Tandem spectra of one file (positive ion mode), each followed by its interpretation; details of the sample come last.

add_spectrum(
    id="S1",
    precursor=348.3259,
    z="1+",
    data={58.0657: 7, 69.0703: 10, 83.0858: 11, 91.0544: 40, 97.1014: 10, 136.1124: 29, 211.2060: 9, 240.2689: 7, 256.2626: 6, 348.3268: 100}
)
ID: The ion is C23H42NO+. Class: Benzene and substituted derivatives. Estimated probability 1.00. Retention 5.6 min.
Fragment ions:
- 348.3268: C23H42NO+ precursor
- 240.2689: C16H34N+ (C7H8O lost)
- 211.2060: C14H27O+ (C9H15N lost)
- 136.1124: C9H14N+
- 97.1014: C7H13+
- 91.0544: C7H7+
- 83.0858: C6H11+
- 69.0703: C5H9+
- 58.0657: C3H8N+

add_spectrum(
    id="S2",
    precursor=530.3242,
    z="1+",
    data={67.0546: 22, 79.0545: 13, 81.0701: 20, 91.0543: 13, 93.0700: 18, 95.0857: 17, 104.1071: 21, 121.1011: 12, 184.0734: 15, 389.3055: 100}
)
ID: The ion is C27H49NO7P+. Estimated probability 1.00. Retention 6.4 min.
Fragment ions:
- 389.3055: C25H41O3+ (C2H8NO4P lost)
- 184.0734: C5H15NO4P+
- 121.1011: C9H13+
- 104.1071: C5H14NO+
- 95.0857: C7H11+
- 93.0700: C7H9+
- 91.0543: C7H7+
- 81.0701: C6H9+
- 79.0545: C6H7+
- 67.0546: C5H7+

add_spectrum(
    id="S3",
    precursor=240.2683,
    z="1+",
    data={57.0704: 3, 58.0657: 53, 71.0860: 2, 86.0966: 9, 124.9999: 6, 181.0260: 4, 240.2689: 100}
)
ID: The ion is C16H34N+. Estimated probability 0.98. Retention 6.6 min.
Fragment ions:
- 240.2689: C16H34N+ precursor
- 86.0966: C5H12N+ (C11H22 lost)
- 58.0657: C3H8N+ (C13H26 lost)
- 57.0704: C4H9+ (C12H25N lost)
Candidates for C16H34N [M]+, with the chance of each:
- dimethyl-prop-2-enyl-undecylazanium, C=CC[N+](C)(C)CCCCCCCCCCC: 32%
- something else: 68%

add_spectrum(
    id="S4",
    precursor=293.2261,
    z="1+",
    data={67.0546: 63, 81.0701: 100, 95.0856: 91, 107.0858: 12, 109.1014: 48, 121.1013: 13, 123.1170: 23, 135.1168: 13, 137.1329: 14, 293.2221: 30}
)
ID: The ion is C22H29+. Estimated probability 0.95. Retention 7.2 min.
Fragment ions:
- 137.1329: C10H17+ (C12H12 lost)
- 135.1168: C10H15+ (C12H14 lost)
- 123.1170: C9H15+ (C13H14 lost)
- 121.1013: C9H13+ (C13H16 lost)
- 109.1014: C8H13+ (C14H16 lost)
- 107.0858: C8H11+ (C14H18 lost)
- 95.0856: C7H11+ (C15H18 lost)
- 81.0701: C6H9+
- 67.0546: C5H7+
Candidates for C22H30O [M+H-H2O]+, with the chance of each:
- Desogestrel, C#CC1(O)CCC2C3CCC4=CCCCC4C3C(=C)CC21CC: 11%
- something else: 89%

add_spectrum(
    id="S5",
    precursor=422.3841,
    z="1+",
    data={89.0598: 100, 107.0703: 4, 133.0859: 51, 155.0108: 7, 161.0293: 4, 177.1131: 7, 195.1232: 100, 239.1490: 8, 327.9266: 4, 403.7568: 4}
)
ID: Likely formula C23H48O5 ([M+NH4]+, ion C23H52NO5+). Estimated probability 0.92. Retention 7.4 min.
Fragment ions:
- 195.1232: C8H19O5+
- 107.0703: C4H11O3+
Candidates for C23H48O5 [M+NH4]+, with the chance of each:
- 2-[2-[2-(2-pentadecoxyethoxy)ethoxy]ethoxy]ethanol, CCCCCCCCCCCCCCCOCCOCCOCCOCCO: 48%
- something else: 52%

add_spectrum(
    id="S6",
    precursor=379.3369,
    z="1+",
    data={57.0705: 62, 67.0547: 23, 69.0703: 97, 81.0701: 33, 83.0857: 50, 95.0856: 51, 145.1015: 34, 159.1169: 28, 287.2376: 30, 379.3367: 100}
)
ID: The ion is C28H43+. Class: Steroids and steroid derivatives. Estimated probability 1.00. Retention 7.6 min.
Fragment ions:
- 379.3367: C28H43+ precursor
- 159.1169: C12H15+
- 145.1015: C11H13+
- 95.0856: C7H11+
- 83.0857: C6H11+
- 81.0701: C6H9+
- 69.0703: C5H9+
- 67.0547: C5H7+
- 57.0705: C4H9+
Candidates, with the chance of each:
- Ergosterol, CC(C)C(C)C=CC(C)C1CCC2C3=CC=C4CC(O)CCC4(C)C3CCC21C as [M+H-H2O]+: 26%
- CC(C)C(C)C=CC(C)C1CCC2C3C(O)C=C4CC(O)CCC4(C)C3CCC12C as [M+H-2H2O]+: 8%
- CC1=C(C=CC2=CCCC3(C)C2CCC3C(C)C=CC(C)C(C)C)CC(O)CC1 as [M+H-H2O]+: 4%
- ergosta-7,22-diene-3beta,6beta-diol, CC(C)C(C)C=CC(C)C1CCC2C3=CC(O)C4CC(O)CCC4(C)C3CCC21C as [M+H-2H2O]+: 3%
- something else: 59%

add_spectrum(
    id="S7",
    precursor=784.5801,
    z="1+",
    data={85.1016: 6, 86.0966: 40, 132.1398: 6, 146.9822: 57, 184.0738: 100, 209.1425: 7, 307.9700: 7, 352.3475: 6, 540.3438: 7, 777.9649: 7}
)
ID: The ion is C42H84NNaO8P+. Estimated probability 0.95. Retention 7.9 min.
Fragment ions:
- 540.3438: C27H52NNaO6P+
- 146.9822: C2H5NaO4P+
- 86.0966: C5H12N+
- 85.1016: C6H13+

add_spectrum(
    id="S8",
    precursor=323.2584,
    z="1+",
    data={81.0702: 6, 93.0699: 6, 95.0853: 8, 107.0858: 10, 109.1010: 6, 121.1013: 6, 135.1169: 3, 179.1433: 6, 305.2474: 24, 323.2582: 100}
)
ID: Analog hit: FA 18:1 | [M+H-H2O]+ | delta +58.0055 | +C2H2O2. That gives C20H35O3+. The scaffold is a hypothesis. Retention 7.9 min.
Fragment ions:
- 323.2582: C20H35O3+ precursor
- 305.2474: C20H33O2+ (H2O lost)
- 135.1169: C10H15+ (C10H20O3 lost)
- 121.1013: C9H13+
- 109.1010: C8H13+
- 107.0858: C8H11+
- 95.0853: C7H11+
- 93.0699: C7H9+
- 81.0702: C6H9+

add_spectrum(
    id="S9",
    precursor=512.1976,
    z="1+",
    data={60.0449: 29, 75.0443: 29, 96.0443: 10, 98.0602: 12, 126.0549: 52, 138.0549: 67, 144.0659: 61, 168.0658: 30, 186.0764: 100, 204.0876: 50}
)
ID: The ion is C20H34NO14+. May be an in-source fragment. Estimated probability 1.00. Retention 8.1 min.
Fragment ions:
- 204.0876: C8H14NO5+
- 186.0764: C8H12NO4+
- 168.0658: C8H10NO3+
- 144.0659: C6H10NO3+
- 138.0549: C7H8NO2+
- 126.0549: C6H8NO2+
- 98.0602: C5H8NO+
- 96.0443: C5H6NO+
- 75.0443: C3H7O2+
- 60.0449: C2H6NO+

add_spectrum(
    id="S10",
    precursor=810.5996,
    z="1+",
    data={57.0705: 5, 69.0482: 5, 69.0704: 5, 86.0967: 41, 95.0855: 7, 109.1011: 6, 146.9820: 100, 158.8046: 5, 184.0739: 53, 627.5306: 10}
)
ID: Formula C44H86NO8P ([M+Na]+), rings plus double bonds: 3. No structure assigned. Retention 8.1 min.
Fragment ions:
- 627.5306: C39H72NaO4+ (C5H14NO4P lost)
- 146.9820: C2H5NaO4P+
- 109.1011: C8H13+
- 95.0855: C7H11+
- 86.0967: C5H12N+
- 69.0704: C5H9+
- 57.0705: C4H9+

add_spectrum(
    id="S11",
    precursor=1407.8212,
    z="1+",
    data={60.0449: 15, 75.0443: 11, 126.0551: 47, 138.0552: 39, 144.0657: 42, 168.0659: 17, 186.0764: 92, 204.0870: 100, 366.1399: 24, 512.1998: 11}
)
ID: The ion is C66H123N2O29+. Estimated probability 0.93. Retention 8.2 min.
Fragment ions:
- 366.1399: C14H24NO10+
- 204.0870: C8H14NO5+
- 186.0764: C8H12NO4+
- 168.0659: C8H10NO3+
- 144.0657: C6H10NO3+
- 138.0552: C7H8NO2+
- 126.0551: C6H8NO2+
- 75.0443: C3H7O2+
- 60.0449: C2H6NO+

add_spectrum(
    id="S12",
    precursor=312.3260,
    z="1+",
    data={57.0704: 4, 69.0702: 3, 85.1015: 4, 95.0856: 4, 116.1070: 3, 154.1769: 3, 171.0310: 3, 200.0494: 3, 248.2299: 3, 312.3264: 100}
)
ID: The ion is C20H42NO+. Estimated probability 0.91. Retention 8.7 min.
Fragment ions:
- 312.3264: C20H42NO+ precursor
- 116.1070: C6H14NO+ (C14H28 lost)
- 95.0856: C7H11+
- 85.1015: C6H13+
- 69.0702: C5H9+
- 57.0704: C4H9+
Candidates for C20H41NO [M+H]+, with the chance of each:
- Icosanamide, CCCCCCCCCCCCCCCCCCCC(N)=O: 16%
- something else: 84%

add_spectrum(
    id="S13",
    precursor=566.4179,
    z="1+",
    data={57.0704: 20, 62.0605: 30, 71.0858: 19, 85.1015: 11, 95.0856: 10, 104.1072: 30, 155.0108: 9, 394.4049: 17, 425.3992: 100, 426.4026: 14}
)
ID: The ion is C29H61NO7P+. Estimated probability 0.99. Retention 8.8 min.
Fragment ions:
- 425.3992: C27H53O3+ (C2H8NO4P lost)
- 394.4049: C26H52NO+ (C3H9O6P lost)
- 155.0108: C3H8O5P+
- 104.1072: C5H14NO+
- 95.0856: C7H11+
- 85.1015: C6H13+
- 71.0858: C5H11+
- 62.0605: C2H8NO+
- 57.0704: C4H9+

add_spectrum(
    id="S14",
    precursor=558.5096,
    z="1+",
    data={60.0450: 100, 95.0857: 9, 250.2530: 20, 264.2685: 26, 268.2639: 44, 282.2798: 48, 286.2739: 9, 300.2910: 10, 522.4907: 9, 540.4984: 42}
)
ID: Likely formula C33H67NO5 ([M+H]+, ion C33H68NO5+). Estimated probability 0.95. Retention 8.9 min.
Fragment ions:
- 540.4984: C33H66NO4+ (H2O lost)
- 522.4907: C33H64NO3+ (2 H2O lost)
- 300.2910: C18H38NO2+
- 286.2739: C17H36NO2+
- 282.2798: C18H36NO+
- 268.2639: C17H34NO+
- 264.2685: C18H34N+
- 250.2530: C17H32N+
- 95.0857: C7H11+
- 60.0450: C2H6NO+

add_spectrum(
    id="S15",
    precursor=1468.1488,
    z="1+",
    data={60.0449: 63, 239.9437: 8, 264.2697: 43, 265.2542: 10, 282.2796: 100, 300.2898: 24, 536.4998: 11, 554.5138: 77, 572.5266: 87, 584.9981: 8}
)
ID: [2M+H]+ of HexCer 34:0;O4, C40H79NO10. This ion alone may not settle the call. Estimated probability 0.92. Retention 9.2 min.
Fragment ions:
- 300.2898: C18H38NO2+
- 282.2796: C18H36NO+
- 264.2697: C18H34N+
- 60.0449: C2H6NO+

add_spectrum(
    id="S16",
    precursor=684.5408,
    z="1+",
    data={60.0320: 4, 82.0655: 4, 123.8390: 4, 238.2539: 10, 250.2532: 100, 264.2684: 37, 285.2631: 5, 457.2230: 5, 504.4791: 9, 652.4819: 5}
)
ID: Fragments are those of a hexosylceramide. Mass fits HexCer 33:2;O2, C39H73NO8, as [M+H]+. Retention 9.2 min.
Fragment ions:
- 504.4791: C33H62NO2+ (C6H12O6 lost)
- 264.2684: C18H34N+
- 250.2532: C17H32N+
- 238.2539: C16H32N+
- 82.0655: C5H8N+

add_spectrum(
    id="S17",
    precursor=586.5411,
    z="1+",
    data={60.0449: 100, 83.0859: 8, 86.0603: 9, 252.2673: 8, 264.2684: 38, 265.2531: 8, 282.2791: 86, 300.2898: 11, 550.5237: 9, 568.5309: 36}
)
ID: Likely formula C35H71NO5 ([M+H]+, ion C35H72NO5+). Estimated probability 0.97. Retention 9.4 min.
Fragment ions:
- 568.5309: C35H70NO4+ (H2O lost)
- 300.2898: C18H38NO2+
- 282.2791: C18H36NO+
- 265.2531: C18H33O+
- 264.2684: C18H34N+
- 86.0603: C4H8NO+
- 83.0859: C6H11+
- 60.0449: C2H6NO+

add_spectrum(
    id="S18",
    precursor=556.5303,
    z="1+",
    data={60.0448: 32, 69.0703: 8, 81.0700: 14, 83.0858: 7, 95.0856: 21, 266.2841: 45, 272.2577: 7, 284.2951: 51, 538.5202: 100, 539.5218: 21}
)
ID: Likely formula C34H69NO4 ([M+H]+, ion C34H70NO4+). Estimated probability 0.97. Retention 9.6 min.
Fragment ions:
- 538.5202: C34H68NO3+ (H2O lost)
- 284.2951: C18H38NO+
- 266.2841: C18H36N+
- 95.0856: C7H11+
- 83.0858: C6H11+
- 81.0700: C6H9+
- 69.0703: C5H9+
- 60.0448: C2H6NO+

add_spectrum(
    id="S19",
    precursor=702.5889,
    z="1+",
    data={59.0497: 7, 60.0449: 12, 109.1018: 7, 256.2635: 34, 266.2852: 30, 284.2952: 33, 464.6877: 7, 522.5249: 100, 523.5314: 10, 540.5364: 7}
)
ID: C40H80NO8+ fits the precursor and fragments; [M+H]+ of C40H79NO8. Structure not assigned. Retention 9.7 min.
Fragment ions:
- 540.5364: C34H70NO3+ (C6H10O5 lost)
- 522.5249: C34H68NO2+ (C6H12O6 lost)
- 284.2952: C18H38NO+
- 266.2852: C18H36N+
- 256.2635: C16H34NO+
- 109.1018: C8H13+
- 60.0449: C2H6NO+
- 59.0497: C3H7O+

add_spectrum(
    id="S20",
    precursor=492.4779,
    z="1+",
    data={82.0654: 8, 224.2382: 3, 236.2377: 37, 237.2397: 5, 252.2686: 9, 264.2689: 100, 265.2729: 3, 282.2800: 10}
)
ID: Cer 32:1;O2, C32H63NO3, [M+H-H2O]+; ceramide by its class-specific fragments. Sum composition; the individual chains are not resolved. Retention 9.8 min.
Fragment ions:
- 282.2800: C18H36NO+
- 264.2689: C18H34N+
- 252.2686: C17H34N+
- 236.2377: C16H30N+
- 82.0654: C5H8N+

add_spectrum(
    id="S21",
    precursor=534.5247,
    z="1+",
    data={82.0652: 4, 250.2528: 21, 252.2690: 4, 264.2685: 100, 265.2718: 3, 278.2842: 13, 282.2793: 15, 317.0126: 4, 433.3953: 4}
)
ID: Head-group and chain ions give ceramide: Cer 18:1;O2/17:0, C35H69NO3, [M+H-H2O]+. Double-bond positions are not determined. Retention 10.6 min.
Fragment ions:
- 282.2793: C18H36NO+
- 278.2842: C19H36N+
- 264.2685: C18H34N+
- 252.2690: C17H34N+
- 250.2528: C17H32N+

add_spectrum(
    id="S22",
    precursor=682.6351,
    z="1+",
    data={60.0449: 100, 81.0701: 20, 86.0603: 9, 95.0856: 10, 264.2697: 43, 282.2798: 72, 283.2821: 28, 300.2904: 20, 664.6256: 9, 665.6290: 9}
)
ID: Likely formula C42H83NO5 ([M+H]+, ion C42H84NO5+). Estimated probability 0.94. Retention 10.8 min.
Fragment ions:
- 664.6256: C42H82NO4+ (H2O lost)
- 300.2904: C18H38NO2+
- 282.2798: C18H36NO+
- 264.2697: C18H34N+
- 95.0856: C7H11+
- 86.0603: C4H8NO+
- 81.0701: C6H9+
- 60.0449: C2H6NO+

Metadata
Sample origin: Mus musculus
Acquired on: Q Exactive
Method: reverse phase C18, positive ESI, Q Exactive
Extract: methanol-water (1:1)
Dataset: ABX 3D Mouse Plates 1-16
Keywords: 3DMouse
